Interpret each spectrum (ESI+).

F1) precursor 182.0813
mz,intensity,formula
72.9373,8,
113.9638,52,
119.0492,20,C8H7O+
123.0441,32,C7H7O2+
136.0759,100,C8H10NO+ tyrosine immonium
137.0460,18,
137.0792,9,
141.9587,17,
147.0441,22,C9H7O2+
165.0546,44,C9H9O3+
ID: Best structure, with high confidence: Tyrosine, NC(Cc1ccc(O)cc1)C(=O)O (C9H11NO3, [M+H]+). Class: Carboxylic acids and derivatives. tR 17 s.
Structure candidates for C9H11NO3 [M+H]+, most likely first: Tyrosine, NC(Cc1ccc(O)cc1)C(=O)O 94%; not listed 6%

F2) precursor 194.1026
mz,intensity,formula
86.0600,24,C4H8NO+
98.0600,7,C5H8NO+
112.0757,9,C6H10NO+
130.0323,7,
140.0708,11,C7H10NO2+
158.0269,9,
158.0811,100,C7H12NO3+
159.0843,7,
176.0918,68,C7H14NO4+
194.1025,9,C7H16NO5+ precursor
ID: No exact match. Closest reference: a known compound, CC(CO)NC(C=O)C(O)C(O)C(O)CO ([M+H]+ 238.1285), shifted by -44.0262 (-C2H4O). Formula C7H15NO5, [M+H]+. The scaffold is a hypothesis. tR 18 s.

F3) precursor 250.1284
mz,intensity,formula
72.0810,22,C4H10N+
85.0284,17,C4H5O2+
114.0662,12,
116.0706,21,C5H10NO2+
118.0862,15,C5H12NO2+
168.1018,26,C9H14NO2+
186.1125,100,C9H16NO3+
204.1231,30,C9H18NO4+
214.1074,70,C10H16NO4+
232.1177,89,C10H18NO5+
ID: Ion C10H20NO6+, likely [M+H]+ of C10H19NO6; structure open. Class: Carboxylic acids and derivatives. tR 19 s.
Structure candidates for C10H19NO6 [M+H]+, most likely first: CC(C)C(NCC1(O)OCC(O)C1O)C(=O)O (in silico) 14%; CC(C)C(NCC(=O)C(O)C(O)CO)C(=O)O 13%; O=C(O)CCCCNCC1(O)OCC(O)C1O 4%; not listed 69%

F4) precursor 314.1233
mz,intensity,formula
70.0654,37,C4H8N+
114.0551,22,C5H8NO2+
136.0759,31,C8H10NO+
137.0460,86,
154.0499,17,C7H8NO3+
165.0546,33,C9H9O3+
250.1072,90,C13H16NO4+
278.1020,75,C14H16NO5+
279.1054,16,
296.1126,100,C14H18NO6+
ID: Ion C14H20NO7+, likely [M+H]+ of C14H19NO7; structure open. Class: Carboxylic acids and derivatives. tR 22 s.
Structure candidates for C14H19NO7 [M+H]+, most likely first: O=C(O)C(Cc1ccc(O)cc1)NCC1(O)OCC(O)C1O (in silico) 13%; O=C(O)C(Cc1ccc(O)cc1)NCC(=O)C(O)C(O)CO (in silico) 6%; not listed 81%

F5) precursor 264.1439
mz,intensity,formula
86.0964,21,C5H12N+
131.0578,15,
182.1177,22,C10H16NO2+
200.1283,100,C10H18NO3+
201.1317,12,
218.1385,25,C10H20NO4+
228.1228,83,C11H18NO4+
229.1262,11,
246.1333,89,C11H20NO5+
247.1368,11,
ID: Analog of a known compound (CC(C)CC(NC(C=O)C(O)C(O)C(O)CO)C(=O)O); mass difference -30.0106, -CH2O. That gives C11H21NO6 ([M+H]+). Treat the relationship as a lead only. tR 22 s.

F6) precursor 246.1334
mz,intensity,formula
85.0284,12,C4H5O2+
86.0964,51,C5H12N+
131.0578,27,
132.0656,18,C5H10NO3+
182.1177,30,C10H16NO2+
200.1284,100,C10H18NO3+
201.1318,12,
218.1387,12,C10H20NO4+
228.1229,66,C11H18NO4+
246.1334,35,C11H20NO5+ precursor
ID: Composition C11H20NO5+; not identified further. Class: Carboxylic acids and derivatives. tR 23 s.

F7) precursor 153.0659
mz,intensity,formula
92.0494,2,C6H6N+
108.0443,1,C6H6NO+
110.0601,2,C6H8NO+
122.0237,1,C6H4NO2+
126.0550,1,C6H8NO2+
136.0395,14,C7H6NO2+
137.0426,1,
153.0659,100,C7H9N2O2+ precursor
ID: Best structure, with high confidence: N1-Methyl-2-pyridone-5-carboxamide, Cn1cc(C(N)=O)ccc1=O (C7H8N2O2, [M+H]+). Class: Pyridines and derivatives. tR 24 s.
Structure candidates for C7H8N2O2 [M+H]+, most likely first: N1-Methyl-2-pyridone-5-carboxamide, Cn1cc(C(N)=O)ccc1=O 95%; not listed 5%

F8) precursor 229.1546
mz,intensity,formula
60.0812,4,C3H10N+
70.0654,22,C4H8N+
72.0810,1,C4H10N+
86.0965,3,C5H12N+
124.0759,1,C7H10NO+
127.0324,2,
132.0657,4,C5H10NO3+
142.0864,12,C7H12NO2+
186.1064,2,
229.1546,100,C11H21N2O3+ precursor
ID: Composition C11H21N2O3+; not identified further. Class: Carboxylic acids and derivatives. tR 24 s.
Structure candidates for C11H20N2O3 [M]+, most likely first: Tmap, CC(C(=O)N1CCCC1C(=O)[O-])[N+](C)(C)C 30%; not listed 70%

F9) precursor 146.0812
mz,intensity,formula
72.0810,4,
84.0444,23,
84.0808,14,C5H10N+
86.0600,100,C4H8NO+
87.0440,7,C4H7O2+
87.0634,5,
102.0549,3,
104.0705,3,C4H10NO2+
130.0500,18,
130.0864,6,
ID: [M+H]+ of C6H11NO3. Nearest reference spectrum 4-acetamidobutanoate, CC(=O)NCCCC(=O)O; the fit is partial, so an isomer is as likely. Class: Carboxylic acids and derivatives. tR 24 s.

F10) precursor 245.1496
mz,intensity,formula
70.0654,30,C4H8N+
86.0601,8,C4H8NO+
86.0965,57,C5H12N+
125.0711,9,C6H9N2O+
132.0657,100,C5H10NO3+
133.0690,6,
181.0972,30,C9H13N2O2+
183.1130,14,C9H15N2O2+
200.1285,8,C10H18NO3+
245.1495,10,C11H21N2O4+ precursor
ID: Ion C11H21N2O4+, likely [M+H]+ of C11H20N2O4; structure open. Class: Carboxylic acids and derivatives. tR 26 s.
Structure candidates for C11H20N2O4 [M+H]+, most likely first: isoleucyl-hydroxyproline, CCC(C)C(N)C(=O)N1CC(O)CC1C(=O)O 15%; CC(C)CC(N)C(=O)N1CC(O)CC1C(=O)O 14%; not listed 71%

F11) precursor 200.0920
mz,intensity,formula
70.0654,21,C4H8N+
84.0808,76,C5H10N+
97.0760,28,
126.0915,50,C7H12NO+
128.9509,17,
131.9743,19,
144.1020,100,C7H14NO2+
153.1022,26,
172.0968,85,C8H14NO3+
200.0919,15,C9H14NO4+ precursor
ID: Composition C9H14NO4+; not identified further. tR 27 s.
Structure candidates for C9H13NO4 [M+H]+, most likely first: 1-(2-oxopropanoyl)piperidine-2-carboxylic acid, CC(=O)C(=O)N1CCCCC1C(=O)O 16%; not listed 84%

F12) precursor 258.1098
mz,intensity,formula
60.0811,3,C3H10N+
86.0965,8,C5H12N+
104.1070,100,C5H14NO+
105.1104,7,
125.0000,9,C2H6O4P+
126.0662,3,
163.0001,8,
184.0736,6,C5H15NO4P+
199.0216,17,
258.1099,17,C8H21NO6P+ precursor
ID: Putatively Glycero-3-phosphocholine (C8H21NO6P, [M]+): C[N+](C)(C)CCOP(=O)(O)OCC(O)CO. (Lipids and lipid-like molecules > Glycerophospholipids). tR 27 s.

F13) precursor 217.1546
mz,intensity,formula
55.0547,5,C4H7+
72.0810,100,C4H10N+
73.0286,6,C3H5O2+
73.0844,6,
85.0285,44,C4H5O2+
103.0389,7,C4H7O3+
118.0863,5,C5H12NO2+
159.0287,77,
172.0966,6,C8H14NO3+
217.1544,6,C10H21N2O3+ precursor
ID: Ion C10H21N2O3+, likely [M+H]+ of C10H20N2O3; structure open. Class: Carboxylic acids and derivatives. tR 28 s.
Structure candidates for C10H20N2O3 [M+H]+, most likely first: Valylvaline, CC(C)C(N)C(=O)NC(C(=O)O)C(C)C 13%; not listed 87%

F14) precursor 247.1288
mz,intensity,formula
70.0654,23,C4H8N+
72.0810,68,C4H10N+
84.0444,39,C4H6NO+
88.0757,98,C4H10NO+
113.1073,22,C6H13N2+
118.0863,58,C5H12NO2+
130.0500,21,C5H8NO3+
159.1127,62,C7H15N2O2+
181.0972,100,C9H13N2O2+
182.1007,48,
ID: Ion C10H19N2O5+, likely [M+H]+ of C10H18N2O5; structure open. Class: Carboxylic acids and derivatives. tR 29 s.
Structure candidates for C10H18N2O5 [M+H]+, most likely first: gamma-glutamylvaline, CC(C)C(NC(=O)CCC(N)C(=O)O)C(=O)O 25%; 2-amino-5-[[(1S)-1-carboxybutyl]amino]-5-oxopentanoic acid, CCCC(NC(=O)CCC(N)C(=O)O)C(=O)O 6%; not listed 69%

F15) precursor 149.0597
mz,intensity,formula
56.0499,13,
79.0543,37,C6H7+
84.0444,12,
93.0698,8,C7H9+
103.0542,100,C8H7+
104.0528,14,
104.0575,9,
107.0491,55,C7H7O+
131.0493,11,C9H7O+
133.0319,11,
ID: Ion C9H9O2+, likely [M+H]+ of C9H8O2; structure open. tR 31 s.

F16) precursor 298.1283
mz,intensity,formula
91.0541,17,C7H7+
120.0809,45,C8H10N+
131.0578,19,
132.0809,24,C9H10N+
198.0916,18,C13H12NO+
216.1018,19,C13H14NO2+
234.1123,100,C13H16NO3+
262.1072,96,C14H16NO4+
280.1177,92,C14H18NO5+
281.1212,17,
ID: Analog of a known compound (O=CC(NC(Cc1ccccc1)C(=O)O)C(O)C(O)C(O)CO); mass difference -30.0106, -CH2O. That gives C14H19NO6 ([M+H]+). The formula is firmer than the structure. tR 32 s.

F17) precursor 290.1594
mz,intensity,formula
60.0812,25,C3H10N+
85.0284,87,C4H5O2+
101.0597,16,C5H9O2+
111.0441,49,C6H7O2+
129.0547,28,C6H9O3+
153.0546,8,C8H9O3+
181.0972,9,
213.0758,23,C10H13O5+
231.0862,17,C10H15O6+
290.1596,100,C13H24NO6+ precursor
ID: CAR 6:1;O2, C13H23NO6, [M+H]+; acylcarnitine by its class-specific fragments. tR 32 s.

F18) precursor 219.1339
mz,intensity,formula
60.0448,100,C2H6NO+
86.0964,56,C5H12N+
87.0553,5,C3H7N2O+
90.0549,8,C3H8NO2+
132.1021,82,C6H14NO2+
133.1052,6,
173.1286,43,C8H17N2O2+
175.0867,6,
201.1235,7,C9H17N2O3+
219.1338,16,C9H19N2O4+ precursor
ID: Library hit: Serylleucine; C9H18N2O4; [M+H]+; CC(C)CC(NC(=O)C(N)CO)C(=O)O. Regioisomers cannot be ruled out by MS2. (Organic acids and derivatives > Carboxylic acids and derivatives). tR 33 s.

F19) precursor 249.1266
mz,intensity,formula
55.0547,3,C4H7+
72.0810,100,C4H10N+
73.0843,4,
104.0529,4,C4H10NS+
133.0320,5,C5H9O2S+
136.0620,7,
137.0460,25,
150.0584,28,C5H12NO2S+
222.0435,17,
249.1265,7,C10H21N2O3S+ precursor
ID: [M+H]+ of C10H20N2O3S; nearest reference CSCCC(NC(=O)C(N)C(C)C)C(=O)O, or a close isomer. Belongs to Carboxylic acids and derivatives. tR 33 s.

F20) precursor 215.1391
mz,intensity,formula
55.0547,3,C4H7+
70.0654,12,C4H8N+ pyrrolinium (proline/pyrrolidine immonium)
72.0810,50,C4H10N+ valine immonium
73.0843,2,
84.9597,1,
86.0965,7,C5H12N+
116.0707,100,C5H10NO2+
117.0740,6,
170.1176,2,
215.1389,9,C10H19N2O3+ precursor
ID: Level 2: Valylproline | C10H18N2O3 | [M+H]+ | CC(C)C(N)C(=O)N1CCCC1C(=O)O. Belongs to Organic acids and derivatives > Carboxylic acids and derivatives. tR 34 s.

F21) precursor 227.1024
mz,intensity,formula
70.0654,61,C4H8N+ pyrrolinium (proline/pyrrolidine immonium)
84.0444,55,C4H6NO+
85.0478,3,
116.0707,100,C5H10NO2+
117.0740,6,
181.0972,30,C9H13N2O2+
182.1007,3,
209.0921,37,C10H13N2O3+
210.0956,4,
227.1024,27,C10H15N2O4+ precursor
ID: [M+H]+, C10H14N2O4, O=C1CCC(C(=O)N2CCCC2C(=O)O)N1, PyroGlu-Pro [level 2]. Belongs to Carboxylic acids and derivatives. tR 34 s.

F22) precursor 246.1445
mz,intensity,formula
86.0964,57,C5H12N+
87.0553,68,C3H7N2O+
132.1022,30,C6H14NO2+
141.1024,70,C7H13N2O+
166.0862,100,C9H12NO2+
183.1130,28,C9H15N2O2+
187.1078,68,C8H15N2O3+
200.1397,33,C9H18N3O2+
212.0918,85,
229.1181,50,C10H17N2O4+
ID: Ion C10H20N3O4+, likely [M+H]+ of C10H19N3O4; structure open. Class: Carboxylic acids and derivatives. tR 35 s.
Structure candidates for C10H19N3O4 [M+H]+, most likely first: Asparaginyl-Isoleucine, CCC(C)C(NC(=O)C(N)CC(N)=O)C(=O)O 18%; Asn-Leu, CC(C)CC(NC(=O)C(N)CC(N)=O)C(=O)O 4%; not listed 78%

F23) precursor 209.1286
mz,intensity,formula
62.0604,7,C2H8NO+
70.0654,27,C4H8N+
84.0444,8,C4H6NO+
84.9597,6,
87.0441,5,C4H7O2+
103.0389,9,
120.0808,100,C8H10N+
121.0840,12,
181.0974,17,C9H13N2O2+
209.1285,12,C11H17N2O2+ precursor
ID: Composition C11H17N2O2+; not identified further. tR 35 s.

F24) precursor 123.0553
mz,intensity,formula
56.9652,5,
61.0077,3,
70.0128,8,
79.0180,14,C5H3O+
80.0496,9,C5H6N+
82.0138,3,
82.0652,2,
96.0443,6,C5H6NO+
100.0242,6,
123.0553,100,C6H7N2O+ precursor
ID: Best structure, with high confidence: Nicotinamide, NC(=O)c1cccnc1 (C6H6N2O, [M+H]+). Class: Pyridines and derivatives. tR 35 s.
Structure candidates for C6H6N2O [M+H]+, most likely first: Nicotinamide, NC(=O)c1cccnc1 92%; not listed 8%

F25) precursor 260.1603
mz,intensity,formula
83.0604,39,C4H7N2+
84.0444,49,C4H6NO+
86.0964,58,C5H12N+
131.0816,17,C5H11N2O2+
132.1021,52,C6H14NO2+
196.1446,14,C10H18N3O+
197.1287,60,C10H17N2O2+
242.1497,100,C11H20N3O3+
243.1338,53,C11H19N2O4+
243.1527,14,
ID: Ion C11H22N3O4+, likely [M+H]+ of C11H21N3O4; structure open. Class: Carboxylic acids and derivatives. tR 36 s.
Structure candidates for C11H21N3O4 [M+H]+, most likely first: Gln-Ile, CCC(C)C(NC(=O)C(N)CCC(N)=O)C(=O)O 10%; Gln-Leu, CC(C)CC(NC(=O)C(N)CCC(N)=O)C(=O)O 6%; not listed 84%

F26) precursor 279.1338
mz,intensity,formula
70.0653,14,C4H8N+
72.0809,9,C4H10N+
104.1070,9,
116.0707,100,C5H10NO2+
120.0808,37,C8H10N+
132.0656,45,C5H10NO3+
136.0759,99,C8H10NO+
149.0234,8,
221.0183,11,
279.1335,21,C14H19N2O4+ precursor
ID: C14H18N2O4, [M+H]+: tyrosyl-proline or an isomer (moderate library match). NC(Cc1ccc(O)cc1)C(=O)N1CCCC1C(=O)O. (Organic acids and derivatives / Carboxylic acids and derivatives). tR 40 s.

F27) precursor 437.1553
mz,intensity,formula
70.0654,27,C4H8N+
85.0284,8,C4H5O2+
107.0491,3,
113.0233,6,C5H5O3+
136.0758,27,C8H10NO+
141.0183,7,C6H5O4+
155.0815,5,C7H11N2O2+
261.1231,100,C14H17N2O3+
262.1265,16,
424.0621,4,
ID: Ion C20H25N2O9+, likely [M+H]+ of C20H24N2O9; structure open. Class: Organooxygen compounds. tR 40 s.
Structure candidates for C20H24N2O9 [M+H]+, most likely first: O=C(O)C1OC(Oc2ccc(CC3NC(=O)C4CCCN4C3=O)cc2)C(O)C(O)C1O (in silico) 22%; not listed 78%

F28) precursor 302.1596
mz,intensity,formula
60.0812,36,C3H10N+
85.0285,79,C4H5O2+
86.0964,42,C5H12N+
113.0597,33,C6H9O2+
127.0504,32,
132.1021,27,C6H14NO2+
197.0813,26,C10H13O4+
225.0755,17,C11H13O5+
243.0858,17,C11H15O6+
302.1597,100,C14H24NO6+ precursor
ID: CAR 7:2;O2, C14H23NO6, [M+H]+; acylcarnitine by its class-specific fragments. tR 40 s.

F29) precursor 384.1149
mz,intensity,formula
136.0620,8,C5H6N5+ protonated adenine
162.0773,9,C7H8N5+
188.0568,4,C8H6N5O+
192.0517,5,C7H6N5O2+
206.0674,4,C8H8N5O2+
234.0620,9,C9H8N5O3+
252.0726,100,C9H10N5O4+
253.0764,10,
384.1147,12,C14H18N5O8+ precursor
ID: [M+H]+, C14H17N5O8, O=C(O)CC(Nc1ncnc2c1ncn2C1OC(CO)C(O)C1O)C(=O)O, S-N6-succinyladenosine [level 2]. (Nucleosides, nucleotides, and analogues / Purine nucleosides). tR 41 s.

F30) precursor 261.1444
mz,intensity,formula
84.0444,70,C4H6NO+
86.0965,93,C5H12N+
102.0548,14,C4H8NO2+
129.0659,9,C5H9N2O2+
132.1021,100,C6H14NO2+
141.0661,12,C6H9N2O2+
197.1287,99,C10H17N2O2+
198.1320,11,
214.1439,10,
243.1338,92,C11H19N2O4+
ID: Ion C11H21N2O5+, likely [M+H]+ of C11H20N2O5; structure open. Class: Carboxylic acids and derivatives. tR 42 s.
Structure candidates for C11H20N2O5 [M+H]+, most likely first: glutamylisoleucine, CCC(C)C(NC(=O)C(N)CCC(=O)O)C(=O)O 43%; Glu-Leu, CC(C)CC(NC(=O)C(N)CCC(=O)O)C(=O)O 3%; gamma-Glu-Ile, CCC(C)C(NC(=O)CCC(N)C(=O)O)C(=O)O 3%; not listed 51%

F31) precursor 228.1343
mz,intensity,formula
69.0702,4,
70.0654,14,C4H8N+
85.0398,3,
86.0964,68,C5H12N+
116.0707,100,C5H10NO2+
141.1024,16,C7H13N2O+
169.0971,8,C8H13N2O2+
182.1288,4,C9H16N3O+
211.1078,30,C10H15N2O3+
228.1339,4,C10H18N3O3+ precursor
ID: Ion C10H18N3O3+, likely [M+H]+ of C10H17N3O3; structure open. tR 42 s.
Structure candidates for C10H17N3O3 [M+H]+, most likely first: CCC(C)C(NC(=O)C=CC(=N)N)C(=O)O (in silico) 19%; not listed 81%

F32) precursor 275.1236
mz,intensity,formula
70.0653,5,C4H8N+
72.0810,53,C4H10N+
86.0964,7,C5H12N+
88.0394,7,C3H6NO2+
114.0914,100,C6H12NO+
115.0947,7,
116.0343,5,C4H6NO3+
134.0449,20,C4H8NO4+
142.0866,24,C7H12NO2+
214.9359,5,
ID: Ion C11H19N2O6+, likely [M+H]+ of C11H18N2O6; structure open. Class: Carboxylic acids and derivatives. tR 43 s.

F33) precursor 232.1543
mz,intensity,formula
60.0812,10,C3H10N+
71.0493,2,C4H7O+
85.0285,100,C4H5O2+
86.0318,4,
86.0964,2,
144.1021,2,C7H14NO2+
173.0809,14,C8H13O4+
174.0842,1,
232.1542,37,C11H22NO4+ precursor
ID: CAR 4:0, C11H21NO4, [M+H]+ (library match). Compound class: acylcarnitine. tR 43 s.

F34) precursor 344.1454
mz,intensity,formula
70.0654,40,C4H8N+
72.0810,16,C4H10N+
84.0444,16,C4H6NO+
86.0964,16,C5H12N+
102.0550,57,C4H8NO2+
116.0707,23,C5H10NO2+
127.0867,56,C6H11N2O+
130.0500,17,C5H8NO3+
148.0605,51,C5H10NO4+
197.0924,100,C9H13N2O3+
ID: Ion C14H22N3O7+, likely [M+H]+ of C14H21N3O7; structure open. tR 43 s.

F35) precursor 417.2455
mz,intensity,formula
60.0560,7,
70.0654,17,C4H8N+
86.0964,100,C5H12N+
112.0869,8,C5H10N3+
116.0706,12,C5H10NO2+
156.1130,13,C7H14N3O+
158.0924,18,C6H12N3O2+
175.1190,47,C6H15N4O2+
271.1763,13,C12H23N4O3+
417.2452,78,C17H33N6O6+ precursor
ID: Ion C17H33N6O6+, likely [M+H]+ of C17H32N6O6; structure open. Class: Polypeptides. tR 44 s.

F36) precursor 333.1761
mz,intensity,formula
60.0448,21,C2H6NO+
86.0965,82,C5H12N+
117.0659,32,C4H9N2O2+
132.1021,89,C6H14NO2+
143.1180,60,C7H15N2O+
145.0609,71,C5H9N2O3+
157.0605,19,C6H9N2O3+
159.0917,20,C10H11N2+
189.1235,100,C8H17N2O3+
202.0825,48,C7H12N3O4+
ID: Ion C13H25N4O6+, likely [M+H]+ of C13H24N4O6; structure open. Class: Polypeptides. tR 44 s.
Structure candidates for C13H24N4O6 [M+H]+, most likely first: Gly-Ser-Gly-Leu, CC(C)CC(NC(=O)CNC(=O)C(CO)NC(=O)CN)C(=O)O 11%; CC(C)CC(NC(=O)CNC(=O)CNC(=O)C(N)CO)C(=O)O (in silico) 11%; CCC(C)C(NC(=O)CNC(=O)CNC(=O)C(N)CO)C(=O)O (in silico) 6%; not listed 72%

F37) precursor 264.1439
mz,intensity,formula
60.0448,5,C2H6NO+
84.0444,34,C4H6NO+
96.0441,4,C5H6NO+
98.0600,4,C5H8NO+
126.0551,100,C6H8NO2+
127.0584,7,
138.0551,15,C7H8NO2+
144.0656,17,C6H10NO3+
186.0762,12,C8H12NO4+
204.0867,16,C8H14NO5+
ID: Ion C11H22NO6+, likely [M+H]+ of C11H21NO6; structure open. Class: Organooxygen compounds. tR 45 s.
Structure candidates for C11H21NO6 [M+H]+, most likely first: CC(=O)NC1C(OC(C)C)OC(CO)C(O)C1O 25%; CCCOC1OC(CO)C(O)C(O)C1NC(C)=O 9%; not listed 66%

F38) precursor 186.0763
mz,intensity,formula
55.9348,45,
84.9597,95,
96.0442,49,C5H6NO+
98.0601,50,C5H8NO+
105.9349,55,
126.0551,69,C6H8NO2+
128.9509,47,
138.0551,77,C7H8NO2+
144.0656,100,C6H10NO3+
163.9402,88,
ID: Composition C8H12NO4+; not identified further. Another ion of the same compound would help confirm this. tR 46 s.

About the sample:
Sample origin: Mus sp.
Mass spectrometer: Q Exactive
Run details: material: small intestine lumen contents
Dataset: Mice GI lumen contents
Repository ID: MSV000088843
